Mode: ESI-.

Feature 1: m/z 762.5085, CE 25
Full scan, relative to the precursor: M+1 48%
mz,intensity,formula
327.2325,100,C22H31O2-
255.2335,83,C16H31O2-
762.5099,67,C43H73NO8P- (precursor)
283.2421,46,C21H31-
301.2145,26,
452.2789,15,C21H43NO7P-
342.9746,11,
309.8443,10,
84.9030,9,
76.0504,8,
Likely formula C43H74NO8P ([M-H]-, ion C43H73NO8P-). Class: Glycerophospholipids. Confidence 0.99. tR 1064 s.

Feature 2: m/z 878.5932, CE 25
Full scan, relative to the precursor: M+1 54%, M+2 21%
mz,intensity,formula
818.5723,100,C47H81NO8P- (C2H4O2 lost)
327.2339,64,
283.2660,61,
278.3467,41,
181.1809,36,
181.1589,28,C12H21O-
Lipid PC 40:6 (C48H84NO8P, [M+HCOO]-); chains and positions are not fixed. Confidence 0.92. tR 1092 s.

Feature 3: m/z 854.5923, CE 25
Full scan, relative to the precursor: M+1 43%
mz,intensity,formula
303.2325,100,C20H31O2-
794.5719,59,C45H81NO8P- (C2H4O2 lost)
283.2639,26,C18H35O2-
301.2017,20,C16H29O5-
301.2406,17,C20H31NO-•
220.1828,11,
328.9311,11,
85.1201,9,
Head-group and chain ions give phosphatidylcholine: PC 18:0_20:4, C46H84NO8P, [M+HCOO]-. tR 1080 s.

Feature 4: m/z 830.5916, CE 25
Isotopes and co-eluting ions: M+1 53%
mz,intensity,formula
279.2324,100,C18H31O2-
770.5664,64,
283.2640,30,C18H35O2-
228.8552,15,
301.2072,11,
320.6774,10,
284.0154,10,
313.7820,10,
474.2638,10,
267.0127,10,
Level 3: PC 18:0_18:2 | C44H84NO8P | [M+HCOO]-. tR 1094 s.

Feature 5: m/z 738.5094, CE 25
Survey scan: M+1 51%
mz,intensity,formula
303.2323,100,C20H31O2-
255.2320,49,C16H31O2-
738.5021,34,C41H73NO8P- (precursor)
228.7644,25,
398.7028,14,
279.2327,14,C18H31O2-
209.9056,13,
Likely formula C41H74NO8P ([M-H]-, ion C41H73NO8P-). Class: Glycerophospholipids. Confidence 0.96. tR 1074 s.

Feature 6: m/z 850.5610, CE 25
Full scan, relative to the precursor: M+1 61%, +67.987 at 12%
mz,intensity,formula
790.5386,100,C45H77NO8P- (C2H4O2 lost)
327.2329,97,C22H31O2-
255.2321,57,C16H31O2-
283.2423,32,C21H31-
301.2386,27,C17H33O4-
301.2058,24,
480.3119,22,C30H42NO4-
773.9013,16,
367.0501,13,
416.8162,12,
PC 16:0_22:6, C46H80NO8P, [M+HCOO]-; phosphatidylcholine by its class-specific fragments. Chain lengths come from the fragments; sn-positions and double-bond positions are open. tR 1094 s.

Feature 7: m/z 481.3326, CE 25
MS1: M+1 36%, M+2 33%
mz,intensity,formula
409.3100,100,C28H41O2- (C3H4O2 lost)
481.3338,33,C31H45O4- (precursor)
389.7987,22,
110.9473,21,
The ion is C31H45O4-. Class: Prenol lipids. Confidence 0.94. tR 1096 s.
Structure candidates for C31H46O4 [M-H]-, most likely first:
  Poricoic acid C, C=C(CCC(C(=O)O)C1CCC2(C)C3=CCC(C(=C)C)C(C)(CCC(=O)O)C3=CCC12C)C(C)C: 0.35
  something else: 0.65

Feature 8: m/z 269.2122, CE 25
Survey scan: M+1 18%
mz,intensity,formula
269.2119,100,C16H29O3- (precursor)
225.2217,6,C15H29O- (CO2 lost)
236.8705,2,
82.9005,2,
The ion is C16H29O3-. Confidence 0.95. tR 1097 s.

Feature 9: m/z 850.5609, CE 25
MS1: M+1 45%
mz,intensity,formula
327.2321,100,C22H31O2-
790.5365,80,C45H77NO8P- (C2H4O2 lost)
255.2327,69,C16H31O2-
283.2424,36,C21H31-
301.2109,23,
637.0881,13,
301.2427,13,
93.0592,11,C6H7N-•
Lipid: PC 16:0_22:6 (C46H80NO8P, [M+HCOO]-). tR 1102 s.

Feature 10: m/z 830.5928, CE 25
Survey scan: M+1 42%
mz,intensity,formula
279.2327,100,C18H31O2-
770.5699,67,C43H81NO8P- (C2H4O2 lost)
283.2638,33,C18H35O2-
301.2175,32,C20H29O2-
110.9439,13,
237.2789,11,
144.9052,10,
327.2321,10,C22H31O2-
91.9336,10,
757.6581,9,
Lipid: PC 18:0_18:2 (C44H84NO8P, [M+HCOO]-). tR 1087 s.

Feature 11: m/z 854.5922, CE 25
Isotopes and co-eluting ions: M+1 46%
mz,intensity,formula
303.2329,100,C20H31O2-
794.5683,72,C45H81NO8P- (C2H4O2 lost)
283.2647,44,C18H35O2-
746.7808,13,
168.0487,13,
151.8860,12,
546.4344,12,
301.2213,12,
95.9183,11,
259.8279,11,
PC 18:0_20:4, C46H84NO8P, [M+HCOO]-; phosphatidylcholine by its class-specific fragments. Double-bond positions are not determined. tR 1073 s.

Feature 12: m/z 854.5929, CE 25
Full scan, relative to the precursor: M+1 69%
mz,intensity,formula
303.2327,100,C20H31O2-
794.5717,47,C45H81NO8P- (C2H4O2 lost)
283.2632,33,C18H35O2-
144.9074,10,
301.2244,9,
110.9421,7,
122.0451,7,C3H8NO4-
170.0945,7,C5H17NO3P-
[M+HCOO]- of PC 18:0_20:4, C46H84NO8P (rule-based lipid annotation). Chain lengths come from the fragments; sn-positions and double-bond positions are open. tR 1066 s.

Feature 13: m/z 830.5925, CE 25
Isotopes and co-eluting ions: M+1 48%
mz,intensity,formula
279.2318,100,C18H31O2-
770.5667,57,
283.2635,27,C18H35O2-
281.2485,12,C18H33O2-
790.5220,10,
461.4326,9,
315.3419,9,
157.9573,9,
110.9424,8,
327.2336,8,C22H31O2-
Level 3: PC 36:2 | C44H84NO8P | [M+HCOO]-. tR 1080 s.

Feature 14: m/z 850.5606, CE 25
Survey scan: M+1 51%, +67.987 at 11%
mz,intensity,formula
327.2327,100,C22H31O2-
790.5425,90,
255.2327,68,C16H31O2-
301.2289,50,
283.2431,31,C21H31-
110.9354,18,
118.8356,14,
Level 3: PC 16:0_22:6 | C46H80NO8P | [M+HCOO]-. tR 1080 s.

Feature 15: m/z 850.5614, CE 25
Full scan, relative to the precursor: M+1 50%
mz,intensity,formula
327.2317,100,
790.5419,90,
255.2328,55,C16H31O2-
301.2376,27,C17H33O4-
283.2423,18,C21H31-
480.3111,14,C30H42NO4-
629.6855,12,
Fragments are those of a phosphatidylcholine. Mass fits PC 16:0_22:6, C46H80NO8P, as [M+HCOO]-. tR 1087 s.

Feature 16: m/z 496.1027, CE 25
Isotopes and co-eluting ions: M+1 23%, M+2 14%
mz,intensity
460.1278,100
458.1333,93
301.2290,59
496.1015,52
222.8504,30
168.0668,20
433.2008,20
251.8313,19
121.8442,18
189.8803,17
Unassigned. tR 1084 s.

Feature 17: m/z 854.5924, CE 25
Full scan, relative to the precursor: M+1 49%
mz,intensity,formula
303.2327,100,C20H31O2-
794.5734,72,
283.2641,28,C18H35O2-
301.2128,26,
474.5380,16,
755.9572,15,
655.2252,14,
242.0949,12,C11H17NO3P-
Level 3: PC 18:0_20:4 | C46H84NO8P | [M+HCOO]-. Double-bond positions are not determined. tR 1095 s.

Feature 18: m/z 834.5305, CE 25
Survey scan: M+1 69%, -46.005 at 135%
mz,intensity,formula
303.2325,100,C20H31O2-
283.2656,55,
419.2574,38,C21H40O6P-
632.3343,36,C34H51NO8P-
The ion is C46H77NO10P-. Class: Glycerophospholipids. Confidence 0.90. tR 1099 s.

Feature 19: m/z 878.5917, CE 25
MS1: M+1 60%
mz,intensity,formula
301.2249,100,
327.2331,55,C22H31O2-
283.2658,44,
818.5728,41,
825.8903,31,
269.1796,27,
120.0666,26,C4H10NO3-
Likely formula C48H84NO8P ([M+HCOO]-, ion C49H85NO10P-). Class: Glycerophospholipids. Confidence 0.92. tR 1076 s.

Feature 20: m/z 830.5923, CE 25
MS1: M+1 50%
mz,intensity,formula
279.2322,100,C18H31O2-
770.5724,94,
283.2655,33,
301.2109,32,
255.2307,18,
762.5040,14,
110.9460,12,
327.2328,11,C22H31O2-
phosphatidylcholine; PC 18:0_18:2; C44H84NO8P; [M+HCOO]-. tR 1073 s.

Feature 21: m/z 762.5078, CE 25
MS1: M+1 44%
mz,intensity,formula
327.2327,100,C22H31O2-
255.2323,71,C16H31O2-
762.5068,60,C43H73NO8P- (precursor)
283.2450,47,
452.2793,18,C28H38NO4-
301.2371,16,
579.5711,9,
Likely formula C43H74NO8P ([M-H]-, ion C43H73NO8P-). Class: Glycerophospholipids. Confidence 0.99. tR 1086 s.

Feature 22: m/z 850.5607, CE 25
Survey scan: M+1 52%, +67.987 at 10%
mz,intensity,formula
790.5390,100,C45H77NO8P- (C2H4O2 lost)
327.2327,96,C22H31O2-
255.2330,68,C16H31O2-
301.2174,66,C20H29O2-
283.2438,38,C21H31-
480.3092,23,C23H47NO7P-
168.0406,13,
447.7176,13,
721.9051,12,
339.1031,12,C23H15O3-
Head-group and chain ions give phosphatidylcholine: PC 16:0_22:6, C46H80NO8P, [M+HCOO]-. Chain lengths come from the fragments; sn-positions and double-bond positions are open. tR 1072 s.

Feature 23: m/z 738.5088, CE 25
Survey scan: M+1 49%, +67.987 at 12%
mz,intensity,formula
303.2325,100,C20H31O2-
255.2315,57,
738.5021,38,C41H73NO8P- (precursor)
301.2020,32,C16H29O5-
301.2418,28,C20H31NO-•
110.9490,19,
197.9587,15,
232.2339,14,
636.5253,14,C39H73O4P-•
341.3124,13,
Likely formula C41H74NO8P ([M-H]-, ion C41H73NO8P-). Class: Glycerophospholipids. Confidence 0.96. tR 1081 s.

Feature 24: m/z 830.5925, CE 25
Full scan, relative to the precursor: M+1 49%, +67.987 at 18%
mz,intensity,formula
279.2325,100,C18H31O2-
770.5701,57,C43H81NO8P- (C2H4O2 lost)
283.2638,29,C18H35O2-
301.2096,23,
762.5042,11,
209.8509,9,
224.8144,9,
255.2336,9,C16H31O2-
197.2380,8,
214.0881,8,C13H12NO2-
Lipid: PC 18:0_18:2 (C44H84NO8P, [M+HCOO]-). Chain lengths come from the fragments; sn-positions and double-bond positions are open. tR 1066 s.

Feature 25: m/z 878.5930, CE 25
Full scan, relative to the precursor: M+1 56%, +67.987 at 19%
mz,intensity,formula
301.2275,100,
327.2322,79,C22H31O2-
818.5720,51,C47H81NO8P- (C2H4O2 lost)
283.2653,43,
95.8930,29,
110.9489,28,
170.1273,26,
409.2485,26,
PC 18:0_22:6, C48H84NO8P, [M+HCOO]-; phosphatidylcholine by its class-specific fragments. Double-bond positions are not determined. tR 1083 s.

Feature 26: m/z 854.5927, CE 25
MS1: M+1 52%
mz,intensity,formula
303.2330,100,C20H31O2-
794.5646,56,
301.2365,41,
283.2647,29,C18H35O2-
651.4782,15,
87.0522,10,
Lipid PC 38:4 (C46H84NO8P, [M+HCOO]-); chains and positions are not fixed. Confidence 0.95. tR 1087 s.

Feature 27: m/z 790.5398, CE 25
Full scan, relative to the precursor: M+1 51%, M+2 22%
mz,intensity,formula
327.2319,100,C22H31O2-
790.5417,77,C45H77NO8P- (precursor)
283.2638,63,C18H35O2-
301.2261,58,
103.9307,21,
660.1902,18,
726.5255,17,
Likely formula C45H78NO8P ([M-H]-, ion C45H77NO8P-). Class: Glycerophospholipids. Confidence 0.96. tR 1095 s.

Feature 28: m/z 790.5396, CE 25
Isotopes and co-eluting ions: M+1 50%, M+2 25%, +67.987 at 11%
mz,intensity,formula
327.2323,100,C22H31O2-
283.2693,56,
790.5425,48,C45H77NO8P- (precursor)
480.3120,17,C30H42NO4-
229.7562,14,
622.8023,12,
524.5900,10,
309.8980,10,
Likely formula C45H78NO8P ([M-H]-, ion C45H77NO8P-). Class: Glycerophospholipids. Confidence 0.96. tR 1067 s.

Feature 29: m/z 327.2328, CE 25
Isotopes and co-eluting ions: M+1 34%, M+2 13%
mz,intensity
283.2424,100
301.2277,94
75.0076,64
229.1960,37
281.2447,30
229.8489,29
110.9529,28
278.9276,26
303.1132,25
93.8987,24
No annotation. tR 1073 s.

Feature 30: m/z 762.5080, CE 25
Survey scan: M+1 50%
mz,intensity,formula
327.2319,100,C22H31O2-
255.2328,69,C16H31O2-
762.5081,51,C43H73NO8P- (precursor)
283.2422,41,C21H31-
452.2813,25,C28H38NO4-
275.9901,8,
Likely formula C43H74NO8P ([M-H]-, ion C43H73NO8P-). Class: Glycerophospholipids. Confidence 1.00. tR 1093 s.

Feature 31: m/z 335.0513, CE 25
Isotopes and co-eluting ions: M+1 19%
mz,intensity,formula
335.0496,100,C15H9F6O2- (precursor)
265.0481,89,C14H8F3O2- (CHF3 lost)
301.2006,24,
244.8241,23,
301.2383,23,
168.0579,14,C12H8O-•
[M-H]- of C15H10F6O2: Bisphenol AF, Oc1ccc(C(c2ccc(O)cc2)(C(F)(F)F)C(F)(F)F)cc1, or an isomer much like it. Class: Benzene and substituted derivatives. Confidence 0.93. tR 1095 s.
Structure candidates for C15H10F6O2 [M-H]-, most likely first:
  Bisphenol AF, Oc1ccc(C(c2ccc(O)cc2)(C(F)(F)F)C(F)(F)F)cc1: 0.46
  something else: 0.54

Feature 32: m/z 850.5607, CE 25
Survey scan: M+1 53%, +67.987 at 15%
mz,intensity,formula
790.5370,100,C45H77NO8P- (C2H4O2 lost)
327.2327,85,C22H31O2-
255.2324,52,C16H31O2-
301.2278,24,
283.2428,20,C21H31-
690.4362,15,C35H65NO10P-
786.1931,15,
178.9337,14,
328.1257,11,
[M+HCOO]- of PC 16:0_22:6, C46H80NO8P (rule-based lipid annotation). tR 1064 s.

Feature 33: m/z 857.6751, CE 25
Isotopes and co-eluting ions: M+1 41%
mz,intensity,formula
797.6548,100,C46H90N2O6P- (C2H4O2 lost)
227.8728,16,
168.0417,11,C8H8O4-•
758.2757,8,
225.0865,7,
263.1771,7,
325.8719,6,
sphingomyelin; SM 42:2;O2; C47H93N2O6P; [M+HCOO]-. tR 1078 s.

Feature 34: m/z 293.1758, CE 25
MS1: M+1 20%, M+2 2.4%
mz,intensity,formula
236.1049,100,C13H16O4-•
221.1541,72,C14H21O2- (C3H4O2 lost)
293.1767,61,C17H25O4- (precursor)
193.1589,17,C13H21O-
220.1465,16,C14H20O2-•
208.0646,14,
249.1858,8,C16H25O2- (CO2 lost)
236.0777,4,
The ion is C17H25O4-. Confidence 1.00. tR 1065 s.

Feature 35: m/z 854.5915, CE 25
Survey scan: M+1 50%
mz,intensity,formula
303.2324,100,C20H31O2-
794.5676,46,C45H81NO8P- (C2H4O2 lost)
283.2646,42,C18H35O2-
301.2112,18,
508.3400,13,C25H51NO7P-
259.2429,8,C19H31-
213.7516,6,
168.0412,6,
Fragments are those of a phosphatidylcholine. Mass fits PC 18:0_20:4, C46H84NO8P, as [M+HCOO]-. Double-bond positions are not determined. tR 1103 s.

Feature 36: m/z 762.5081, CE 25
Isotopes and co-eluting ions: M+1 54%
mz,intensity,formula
327.2328,100,C22H31O2-
255.2329,79,C16H31O2-
762.5129,48,C43H73NO8P- (precursor)
283.2444,33,
452.2759,17,
Likely formula C43H74NO8P ([M-H]-, ion C43H73NO8P-). Class: Glycerophospholipids. Confidence 1.00. tR 1079 s.

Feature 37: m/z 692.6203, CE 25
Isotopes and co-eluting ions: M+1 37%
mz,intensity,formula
301.2164,100,C20H29O2-
646.6136,75,C42H80NO3- (CH2O2 lost)
108.1300,20,
110.9440,18,
The ion is C43H82NO5-. Class: Sphingolipids. Confidence 0.98. tR 1098 s.

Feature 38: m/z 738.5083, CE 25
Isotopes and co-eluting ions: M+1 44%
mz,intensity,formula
303.2332,100,C20H31O2-
738.5092,36,C41H73NO8P- (precursor)
255.2332,34,C16H31O2-
452.2744,16,
454.8128,12,
360.4138,12,
Lipid PE 36:4 (C41H74NO8P, [M-H]-); chains and positions are not fixed. Confidence 0.93. tR 1095 s.

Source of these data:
Acquired on: Thermo Q Exactive Plus Orbitrap
Sample: method: negative mode, reversed phase C18; run type: pooled QC; material: Liver; chromatography: Reversed phase; ACQUITY UPLC CSH C18 (100 x 2.1mm,1.7um)
Title: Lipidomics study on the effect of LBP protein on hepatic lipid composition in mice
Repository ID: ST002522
